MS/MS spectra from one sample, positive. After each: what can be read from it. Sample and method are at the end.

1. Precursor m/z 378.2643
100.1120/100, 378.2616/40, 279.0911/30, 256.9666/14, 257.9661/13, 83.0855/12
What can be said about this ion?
Assigned ions: 100.1120 C6H14N+, 83.0855 C6H11+. Ion C22H36NO4+, likely [M+H]+ of C22H35NO4; structure open. Likely class: Benzene and substituted derivatives. Estimated probability 0.94. Observed at 1.2 min.

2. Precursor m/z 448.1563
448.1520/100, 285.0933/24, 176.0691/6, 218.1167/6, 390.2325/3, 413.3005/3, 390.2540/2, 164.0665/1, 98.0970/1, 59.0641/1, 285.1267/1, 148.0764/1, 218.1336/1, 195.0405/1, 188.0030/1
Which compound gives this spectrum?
Neutral formula C23H27Cl2N3O2 ([M+H]+); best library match Aripiprazole, SMILES OC1=Nc2cc(OCCCCN3CCN(c4cccc(Cl)c4Cl)CC3)ccc2CC1. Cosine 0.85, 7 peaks. Observed at 1.2 min.

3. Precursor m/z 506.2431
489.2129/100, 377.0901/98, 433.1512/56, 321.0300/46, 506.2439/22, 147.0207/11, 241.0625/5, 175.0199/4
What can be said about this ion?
Formula C27H37N3O4 ([M+K]+), rings plus double bonds: 11. No structure assigned. Observed at 2.3 min.

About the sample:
Organism: Homo sapiens
Sample: method: positive mode QTOF; material: fasted plasma; clinical group: bipolar disorder (type I)
Project: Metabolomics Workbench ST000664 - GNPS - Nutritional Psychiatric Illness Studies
